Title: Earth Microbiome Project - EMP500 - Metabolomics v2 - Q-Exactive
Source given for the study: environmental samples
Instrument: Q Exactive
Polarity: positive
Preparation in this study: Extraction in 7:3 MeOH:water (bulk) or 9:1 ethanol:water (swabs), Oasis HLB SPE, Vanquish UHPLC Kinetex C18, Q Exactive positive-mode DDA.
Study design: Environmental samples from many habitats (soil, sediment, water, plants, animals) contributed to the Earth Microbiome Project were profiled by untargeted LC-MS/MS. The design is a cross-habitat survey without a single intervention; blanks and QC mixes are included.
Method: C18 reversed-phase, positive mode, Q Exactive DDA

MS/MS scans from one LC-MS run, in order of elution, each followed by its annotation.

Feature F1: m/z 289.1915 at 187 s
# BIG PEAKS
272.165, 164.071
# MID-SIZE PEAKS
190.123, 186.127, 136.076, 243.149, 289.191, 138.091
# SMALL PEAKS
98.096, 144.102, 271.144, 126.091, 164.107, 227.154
Ion formula C17H25N2O2+; adduct and structure open. (p = 0.97).
Fragment ions: 98.096: C6H12N+ | 126.091: C7H12NO+ | 136.076: C8H10NO+ | 138.091: C8H12NO+ | 144.102: C7H14NO2+ | 164.071: C9H10NO2+ | 164.107: C10H14NO+ | 186.127: C13H16N+ | 190.123: C12H16NO+ (loss of C5H9NO) | 227.154: C15H19N2+ (loss of C2H6O2) | 243.149: C15H19N2O+ (loss of C2H6O) | 272.165: C17H22NO2+ (loss of NH3) | 289.191: C17H25N2O2+ (precursor)

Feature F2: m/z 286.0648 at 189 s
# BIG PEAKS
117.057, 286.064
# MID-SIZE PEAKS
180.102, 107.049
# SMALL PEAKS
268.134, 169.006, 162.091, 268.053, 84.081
C14H12N3O2S+; most likely C14H11N3O2S as [M+H]+. No structure assigned. (p = 0.76).
Fragment ions: 107.049: C7H7O+ | 117.057: C8H7N+• | 169.006: C6H5N2O2S+ | 286.064: C14H12N3O2S+ (precursor)
Chance of each structure for C14H11N3O2S [M+H]+: 5-amino-2-(1H-indol-2-ylsulfanyl)pyridine-4-carboxylic acid, Nc1cnc(Sc2cc3ccccc3[nH]2)cc1C(=O)O, p=0.08 | 5-amino-2-(1H-indol-2-ylsulfanyl)pyridine-3-carboxylic acid, Nc1cnc(Sc2cc3ccccc3[nH]2)c(C(=O)O)c1, p=0.04 | something else, p=0.88

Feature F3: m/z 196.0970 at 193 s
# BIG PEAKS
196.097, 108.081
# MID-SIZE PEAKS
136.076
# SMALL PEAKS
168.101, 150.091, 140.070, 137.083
Ion formula C10H14NO3+; adduct and structure open. (p = 1.00).
Fragment ions: 108.081: C7H10N+ (loss of C3H4O3) | 136.076: C8H10NO+ (loss of C2H4O2) | 140.070: C7H10NO2+ (loss of C3H4O) | 150.091: C9H12NO+ (loss of CH2O2) | 168.101: C9H14NO2+ (loss of CO) | 196.097: C10H14NO3+ (precursor)

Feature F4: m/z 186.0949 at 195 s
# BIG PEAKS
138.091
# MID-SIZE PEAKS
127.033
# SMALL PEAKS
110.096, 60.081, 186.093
Ion formula C9H16NOS+; adduct and structure open. (p = 0.97).
Fragment ions: 60.081: C3H10N+ | 110.096: C7H12N+ (loss of C2H4OS) | 138.091: C8H12NO+ (loss of CH4S) | 186.093: C9H16NOS+ (precursor)

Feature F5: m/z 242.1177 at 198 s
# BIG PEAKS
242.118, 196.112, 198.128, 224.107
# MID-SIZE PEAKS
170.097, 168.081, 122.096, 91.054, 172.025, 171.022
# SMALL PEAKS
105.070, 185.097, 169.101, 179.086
C15H16NO2+; most likely C15H15NO2 as [M+H]+. No structure assigned. (p = 0.80).
Fragment ions: 91.054: C7H7+ | 105.070: C8H9+ | 122.096: C8H12N+ | 168.081: C12H10N+ (loss of C3H6O2) | 169.101: C13H13+ (loss of C2H3NO2) | 170.097: C12H12N+ (loss of C3H4O2) | 179.086: C14H11+ (loss of CH5NO2) | 185.097: C13H13O+ (loss of C2H3NO) | 196.112: C14H14N+ (loss of CH2O2) | 198.128: C14H16N+ (loss of CO2) | 224.107: C15H14NO+ (loss of H2O) | 242.118: C15H16NO2+ (precursor)

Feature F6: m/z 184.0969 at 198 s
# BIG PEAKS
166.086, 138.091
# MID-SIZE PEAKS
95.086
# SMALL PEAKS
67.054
C9H14NO3+; most likely C9H13NO3 as [M+H]+. No structure assigned. (p = 0.94).
Fragment ions: 95.086: C7H11+ (loss of C2H3NO3) | 138.091: C8H12NO+ (loss of CH2O2) | 166.086: C9H12NO2+ (loss of H2O)

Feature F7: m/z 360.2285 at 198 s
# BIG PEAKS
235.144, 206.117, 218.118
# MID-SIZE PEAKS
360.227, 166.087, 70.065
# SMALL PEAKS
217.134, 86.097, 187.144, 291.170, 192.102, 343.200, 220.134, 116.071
Ion formula probably C20H30N3O3+. (p = 0.73).
Fragment ions: 70.065: C4H8N+ | 86.097: C5H12N+ | 116.071: C5H10NO2+ | 166.087: C9H12NO2+ | 187.144: C9H19N2O2+ | 192.102: C11H14NO2+ | 206.117: C12H16NO2+ | 217.134: C13H17N2O+ | 218.118: C13H16NO2+ | 220.134: C13H18NO2+ | 235.144: C13H19N2O2+ | 291.170: C16H23N2O3+ (loss of C4H7N) | 360.227: C20H30N3O3+ (precursor)

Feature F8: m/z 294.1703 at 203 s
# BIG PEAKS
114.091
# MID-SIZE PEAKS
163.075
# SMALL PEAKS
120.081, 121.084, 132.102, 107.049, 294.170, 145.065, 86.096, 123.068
Ion formula C16H24NO4+; adduct and structure open. (p = 1.00).
Fragment ions: 107.049: C7H7O+ | 114.091: C6H12NO+ | 120.081: C8H10N+ | 132.102: C6H14NO2+ | 145.065: C10H9O+ | 163.075: C10H11O2+ | 294.170: C16H24NO4+ (precursor)

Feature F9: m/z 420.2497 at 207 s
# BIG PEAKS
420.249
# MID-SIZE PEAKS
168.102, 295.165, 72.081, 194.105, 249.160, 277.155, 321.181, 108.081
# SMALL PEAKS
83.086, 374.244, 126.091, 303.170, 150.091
Ion formula C22H34N3O5+; adduct and structure open. (p = 0.98).
Fragment ions: 72.081: C4H10N+ | 83.086: C6H11+ | 108.081: C7H10N+ | 126.091: C7H12NO+ | 150.091: C9H12NO+ | 168.102: C9H14NO2+ | 194.105: C10H14N2O2+• | 249.160: C14H21N2O2+ | 277.155: C15H21N2O3+ | 295.165: C15H23N2O4+ | 303.170: C17H23N2O3+ | 321.181: C17H25N2O4+ (loss of C5H9NO) | 374.244: C21H32N3O3+ (loss of CH2O2) | 420.249: C22H34N3O5+ (precursor)

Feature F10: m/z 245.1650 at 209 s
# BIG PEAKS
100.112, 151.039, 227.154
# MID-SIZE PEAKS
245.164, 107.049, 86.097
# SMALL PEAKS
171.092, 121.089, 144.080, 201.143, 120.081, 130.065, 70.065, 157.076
C15H21N2O+; most likely C15H20N2O as [M+H]+. No structure assigned. (p = 0.91).
Fragment ions: 70.065: C4H8N+ | 86.097: C5H12N+ | 100.112: C6H14N+ | 107.049: C7H7O+ | 120.081: C8H10N+ | 121.089: C8H11N+• | 130.065: C9H8N+ | 144.080: C10H10N+ | 157.076: C10H9N2+ (loss of C5H12O) | 171.092: C11H11N2+ (loss of C4H10O) | 227.154: C15H19N2+ (loss of H2O) | 245.164: C15H21N2O+ (precursor)
Chance of each structure for C15H20N2O [M+H]+: 1-(1H-indol-3-yl)-2-(3-methylbutylamino)ethanone, CC(C)CCNCC(=O)c1c[nH]c2ccccc12, p=0.35 | 1-(1H-indol-3-yl)-2-(pentylamino)ethanone, CCCCCNCC(=O)c1c[nH]c2ccccc12, p=0.19 | something else, p=0.46

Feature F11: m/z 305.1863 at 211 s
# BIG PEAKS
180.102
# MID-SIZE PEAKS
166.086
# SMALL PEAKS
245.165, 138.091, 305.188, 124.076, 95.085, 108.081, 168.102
Ion formula C17H25N2O3+; adduct and structure open. (p = 0.98).
Fragment ions: 95.085: C7H11+ | 108.081: C7H10N+ | 124.076: C7H10NO+ | 138.091: C8H12NO+ | 166.086: C9H12NO2+ | 168.102: C9H14NO2+ | 180.102: C10H14NO2+ | 245.165: C15H21N2O+ (loss of C2H4O2) | 305.188: C17H25N2O3+ (precursor)

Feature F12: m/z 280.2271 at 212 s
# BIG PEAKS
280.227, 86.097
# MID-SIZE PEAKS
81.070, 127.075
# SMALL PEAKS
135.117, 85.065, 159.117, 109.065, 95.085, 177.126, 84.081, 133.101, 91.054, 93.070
Ion formula C17H30NO2+; adduct and structure open. (p = 0.97).
Fragment ions: 81.070: C6H9+ | 84.081: C5H10N+ | 85.065: C5H9O+ | 86.097: C5H12N+ | 91.054: C7H7+ | 93.070: C7H9+ | 95.085: C7H11+ | 109.065: C7H9O+ | 127.075: C7H11O2+ | 133.101: C10H13+ | 135.117: C10H15+ | 280.227: C17H30NO2+ (precursor)

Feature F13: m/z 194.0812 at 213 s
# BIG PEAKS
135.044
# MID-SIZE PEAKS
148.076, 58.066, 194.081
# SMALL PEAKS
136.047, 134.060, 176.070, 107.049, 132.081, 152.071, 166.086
Ion formula C10H12NO3+; adduct and structure open. (p = 0.99).
Fragment ions: 58.066: C3H8N+ | 107.049: C7H7O+ (loss of C3H5NO2) | 132.081: C9H10N+ (loss of CH2O3) | 134.060: C8H8NO+ (loss of C2H4O2) | 135.044: C8H7O2+ (loss of C2H5NO) | 148.076: C9H10NO+ (loss of CH2O2) | 152.071: C8H10NO2+ (loss of C2H2O) | 176.070: C10H10NO2+ (loss of H2O) | 194.081: C10H12NO3+ (precursor)

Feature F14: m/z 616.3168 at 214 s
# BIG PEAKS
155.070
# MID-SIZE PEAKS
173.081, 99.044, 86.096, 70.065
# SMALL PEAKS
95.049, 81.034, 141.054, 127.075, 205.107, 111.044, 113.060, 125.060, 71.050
Ion formula C26H50NO15+; adduct and structure open. (p = 0.95).
Fragment ions: 71.050: C4H7O+ | 81.034: C5H5O+ | 95.049: C6H7O+ | 99.044: C5H7O2+ | 111.044: C6H7O2+ | 113.060: C6H9O2+ | 125.060: C7H9O2+ | 127.075: C7H11O2+ | 141.054: C7H9O3+ | 155.070: C8H11O3+ | 173.081: C8H13O4+ | 205.107: C9H17O5+

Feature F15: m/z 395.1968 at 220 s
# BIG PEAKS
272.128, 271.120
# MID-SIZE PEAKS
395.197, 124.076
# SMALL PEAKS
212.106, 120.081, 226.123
Ion formula probably C23H27N2O4+. (p = 0.81).
Fragment ions: 120.081: C8H10N+ | 124.076: C7H10NO+ | 212.106: C14H14NO+ | 226.123: C15H16NO+ | 271.120: C16H17NO3+• | 272.128: C16H18NO3+ | 395.197: C23H27N2O4+ (precursor)

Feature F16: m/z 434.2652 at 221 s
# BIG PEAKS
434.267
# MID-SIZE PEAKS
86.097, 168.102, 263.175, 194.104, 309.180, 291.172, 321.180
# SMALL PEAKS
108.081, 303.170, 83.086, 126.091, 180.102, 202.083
Ion formula C23H36N3O5+; adduct and structure open. (p = 0.98).
Fragment ions: 83.086: C6H11+ | 86.097: C5H12N+ | 108.081: C7H10N+ | 126.091: C7H12NO+ | 168.102: C9H14NO2+ | 180.102: C10H14NO2+ | 194.104: C10H14N2O2+• | 263.175: C15H23N2O2+ | 303.170: C17H23N2O3+ | 309.180: C16H25N2O4+ | 321.180: C17H25N2O4+ | 434.267: C23H36N3O5+ (precursor)

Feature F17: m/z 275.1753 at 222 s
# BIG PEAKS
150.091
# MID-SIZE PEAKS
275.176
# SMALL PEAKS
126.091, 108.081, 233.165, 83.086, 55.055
Ion formula probably C16H23N2O2+. Possibly formed in the source. (p = 0.73).
Fragment ions: 55.055: C4H7+ | 83.086: C6H11+ | 108.081: C7H10N+ | 126.091: C7H12NO+ | 150.091: C9H12NO+ | 233.165: C14H21N2O+ (loss of C2H2O) | 275.176: C16H23N2O2+ (precursor)

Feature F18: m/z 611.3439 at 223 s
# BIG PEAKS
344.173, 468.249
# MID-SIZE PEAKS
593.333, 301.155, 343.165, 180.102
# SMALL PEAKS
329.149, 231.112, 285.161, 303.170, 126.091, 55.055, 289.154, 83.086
C33H47N4O7+; most likely C33H46N4O7 as [M+H]+. No structure assigned. Likely class: Tetrapyrroles and derivatives. (p = 0.96).
Fragment ions: 55.055: C4H7+ | 83.086: C6H11+ | 126.091: C7H12NO+ | 180.102: C10H14NO2+ | 231.112: C13H15N2O2+ | 289.154: C16H21N2O3+ | 301.155: C17H21N2O3+ | 303.170: C17H23N2O3+ | 329.149: C18H21N2O4+ | 343.165: C19H23N2O4+ | 344.173: C19H24N2O4+• | 468.249: C26H34N3O5+ | 593.333: C33H45N4O6+ (loss of H2O)

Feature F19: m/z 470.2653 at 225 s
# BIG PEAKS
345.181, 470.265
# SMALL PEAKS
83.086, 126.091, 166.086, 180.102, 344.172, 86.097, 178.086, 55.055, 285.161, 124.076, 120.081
Ion formula C26H36N3O5+; adduct and structure open. Possibly formed in the source. (p = 0.92).
Fragment ions: 55.055: C4H7+ | 83.086: C6H11+ | 86.097: C5H12N+ | 126.091: C7H12NO+ | 166.086: C9H12NO2+ | 178.086: C10H12NO2+ | 180.102: C10H14NO2+ | 285.161: C17H21N2O2+ | 345.181: C19H25N2O4+ | 470.265: C26H36N3O5+ (precursor)

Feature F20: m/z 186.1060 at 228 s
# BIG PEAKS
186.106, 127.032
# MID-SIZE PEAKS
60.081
Ion formula C8H16N3S+; adduct and structure open. (p = 1.00).
Fragment ions: 60.081: C3H10N+ | 127.032: C5H7N2S+ (loss of C3H9N) | 186.106: C8H16N3S+ (precursor)
Chance of each structure for C8H16N3S [M]+: C[N+](C)(C)CCc1c[nH]c(=S)[nH]1, p=0.26 | something else, p=0.74

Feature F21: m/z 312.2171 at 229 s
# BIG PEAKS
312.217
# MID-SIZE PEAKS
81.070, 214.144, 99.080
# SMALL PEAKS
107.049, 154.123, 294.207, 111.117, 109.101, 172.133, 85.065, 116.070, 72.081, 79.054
Ion formula C17H30NO4+; adduct and structure open. (p = 0.98).
Fragment ions: 72.081: C4H10N+ | 79.054: C6H7+ | 81.070: C6H9+ | 85.065: C5H9O+ | 99.080: C6H11O+ | 107.049: C7H7O+ | 109.101: C8H13+ | 111.117: C8H15+ | 116.070: C5H10NO2+ | 154.123: C9H16NO+ | 172.133: C9H18NO2+ | 214.144: C11H20NO3+ (loss of C6H10O) | 294.207: C17H28NO3+ (loss of H2O) | 312.217: C17H30NO4+ (precursor)

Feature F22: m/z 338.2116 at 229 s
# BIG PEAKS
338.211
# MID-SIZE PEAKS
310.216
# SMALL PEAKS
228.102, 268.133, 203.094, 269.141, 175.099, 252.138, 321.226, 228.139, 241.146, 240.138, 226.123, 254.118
Ion formula C22H28NO2+; adduct and structure open. (p = 0.97).
Fragment ions: 175.099: C11H13NO+• | 203.094: C12H13NO2+• | 226.123: C15H16NO+ | 228.102: C14H14NO2+ | 228.139: C15H18NO+ | 240.138: C16H18NO+ (loss of C6H10O) | 252.138: C17H18NO+ (loss of C5H10O) | 254.118: C16H16NO2+ (loss of C6H12) | 268.133: C17H18NO2+ (loss of C5H10) | 269.141: C17H19NO2+• | 310.216: C21H28NO+ (loss of CO) | 338.211: C22H28NO2+ (precursor)

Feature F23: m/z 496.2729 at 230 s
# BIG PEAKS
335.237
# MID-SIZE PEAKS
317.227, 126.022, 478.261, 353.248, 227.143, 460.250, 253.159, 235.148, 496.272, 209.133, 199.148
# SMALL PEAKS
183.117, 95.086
Ion formula C26H42NO6S+; adduct and structure open. Likely class: Steroids and steroid derivatives. (p = 1.00).
Fragment ions: 95.086: C7H11+ | 126.022: C2H8NO3S+ | 183.117: C14H15+ | 199.148: C15H19+ | 209.133: C16H17+ | 227.143: C16H19O+ | 235.148: C18H19+ | 253.159: C18H21O+ | 317.227: C24H29+ | 335.237: C24H31O+ | 353.248: C24H33O2+ | 478.261: C26H40NO5S+ (loss of H2O) | 496.272: C26H42NO6S+ (precursor)

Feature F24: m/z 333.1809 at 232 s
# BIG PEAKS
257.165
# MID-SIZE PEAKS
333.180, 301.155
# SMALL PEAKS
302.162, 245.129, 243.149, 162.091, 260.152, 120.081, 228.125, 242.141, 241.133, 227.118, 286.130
C18H25N2O4+; most likely C18H24N2O4 as [M+H]+. No structure assigned. (p = 0.98).
Fragment ions: 120.081: C8H10N+ | 162.091: C10H12NO+ | 243.149: C15H19N2O+ (loss of C3H6O3) | 245.129: C14H17N2O2+ (loss of C4H8O2) | 257.165: C16H21N2O+ (loss of C2H4O3) | 301.155: C17H21N2O3+ (loss of CH4O) | 302.162: C17H22N2O3+• | 333.180: C18H25N2O4+ (precursor)

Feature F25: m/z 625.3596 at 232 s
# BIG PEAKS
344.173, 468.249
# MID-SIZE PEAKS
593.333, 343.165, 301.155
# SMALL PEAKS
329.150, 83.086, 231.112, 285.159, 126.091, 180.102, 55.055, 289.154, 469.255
C34H49N4O7+; most likely C34H48N4O7 as [M+H]+. No structure assigned. Likely class: Tetrapyrroles and derivatives. (p = 0.98).
Fragment ions: 55.055: C4H7+ | 83.086: C6H11+ | 126.091: C7H12NO+ | 180.102: C10H14NO2+ | 231.112: C13H15N2O2+ | 285.159: C17H21N2O2+ | 289.154: C16H21N2O3+ | 301.155: C17H21N2O3+ | 329.150: C18H21N2O4+ | 343.165: C19H23N2O4+ | 344.173: C19H24N2O4+• | 468.249: C26H34N3O5+ | 593.333: C33H45N4O6+ (loss of CH4O)

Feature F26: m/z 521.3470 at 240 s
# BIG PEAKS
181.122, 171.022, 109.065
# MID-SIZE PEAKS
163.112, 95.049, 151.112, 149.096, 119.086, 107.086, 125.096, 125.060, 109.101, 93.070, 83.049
Ion formula probably C30H49O7+. Another ion of the same compound would help confirm this. (p = 0.75).
Fragment ions: 83.049: C5H7O+ | 93.070: C7H9+ | 95.049: C6H7O+ | 107.086: C8H11+ | 109.065: C7H9O+ | 109.101: C8H13+ | 119.086: C9H11+ | 125.060: C7H9O2+ | 125.096: C8H13O+ | 149.096: C10H13O+ | 151.112: C10H15O+ | 163.112: C11H15O+ | 181.122: C11H17O2+

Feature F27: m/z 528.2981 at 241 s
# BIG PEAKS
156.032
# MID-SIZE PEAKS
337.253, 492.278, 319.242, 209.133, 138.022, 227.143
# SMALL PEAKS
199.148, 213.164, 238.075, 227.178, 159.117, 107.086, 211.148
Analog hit: a known compound | CC(CCC(=O)NC(CS(=O)(=O)O)C(=O)O)C1CCC2C3C(O)CC4CC(O)CCC4(C)C3CC(O)C12C | [M+H-H2O]+ | delta -13.9793 | +H2 -O. (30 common, 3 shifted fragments) Ion formula C27H46NO7S+. Reads as a carbonyl reduced to CH2. Treat the relationship as a lead only.
Fragment ions: 107.086: C8H11+ | 156.032: C3H10NO4S+ | 159.117: C12H15+ | 199.148: C15H19+ | 209.133: C16H17+ | 211.148: C16H19+ | 213.164: C16H21+ | 227.143: C16H19O+ | 238.075: C8H16NO5S+ | 319.242: C24H31+ | 337.253: C24H33O+ | 492.278: C27H42NO5S+ (loss of 2 H2O)

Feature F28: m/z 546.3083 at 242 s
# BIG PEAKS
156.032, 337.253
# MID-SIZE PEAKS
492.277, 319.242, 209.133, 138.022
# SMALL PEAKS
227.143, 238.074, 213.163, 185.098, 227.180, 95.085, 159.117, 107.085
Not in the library, but it fragments like Taurocholic acid (CC(CCC(O)=NCCS(=O)(=O)O)C1CCC2C3C(O)CC4CC(O)CCC4(C)C3CC(O)C12C) offset by +30.0106 = +CH2O. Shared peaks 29, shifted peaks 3. Formula C27H47NO8S, [M+H]+. The scaffold is a hypothesis.
Fragment ions: 95.085: C7H11+ | 107.085: C8H11+ | 156.032: C3H10NO4S+ | 159.117: C12H15+ | 209.133: C16H17+ | 213.163: C16H21+ | 227.143: C16H19O+ | 227.180: C17H23+ | 238.074: C8H16NO5S+ | 319.242: C24H31+ | 337.253: C24H33O+ | 492.277: C27H42NO5S+ (loss of 3 H2O)

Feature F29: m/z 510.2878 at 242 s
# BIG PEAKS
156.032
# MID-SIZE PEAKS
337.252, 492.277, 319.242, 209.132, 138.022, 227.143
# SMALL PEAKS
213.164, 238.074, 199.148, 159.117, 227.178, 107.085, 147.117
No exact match. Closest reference: Taurocholic acid, CC(CCC(O)=NCCS(=O)(=O)O)C1CCC2C3C(O)CC4CC(O)CCC4(C)C3CC(O)C12C ([M+H-2H2O]+ 480.2778), shifted by +30.0106 (+CH2O). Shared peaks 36, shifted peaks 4. Ion formula C27H44NO6S+.
Fragment ions: 107.085: C8H11+ | 138.022: C3H8NO3S+ | 147.117: C11H15+ | 156.032: C3H10NO4S+ | 159.117: C12H15+ | 199.148: C15H19+ | 209.132: C16H17+ | 213.164: C16H21+ | 227.143: C16H19O+ | 238.074: C8H16NO5S+ | 319.242: C24H31+ | 337.252: C24H33O+ | 492.277: C27H42NO5S+ (loss of H2O)

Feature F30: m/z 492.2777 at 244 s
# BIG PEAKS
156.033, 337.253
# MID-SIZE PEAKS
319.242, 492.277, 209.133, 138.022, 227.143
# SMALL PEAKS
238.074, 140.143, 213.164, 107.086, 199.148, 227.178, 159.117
Ion formula probably C27H42NO5S+. Likely class: Steroids and steroid derivatives. (p = 0.85) May be an in-source fragment of F27.
Fragment ions: 107.086: C8H11+ | 138.022: C3H8NO3S+ | 140.143: C9H18N+ | 156.033: C3H10NO4S+ | 159.117: C12H15+ | 199.148: C15H19+ | 209.133: C16H17+ | 213.164: C16H21+ | 227.143: C16H19O+ | 238.074: C8H16NO5S+ | 319.242: C24H31+ | 337.253: C24H33O+ | 492.277: C27H42NO5S+ (precursor)
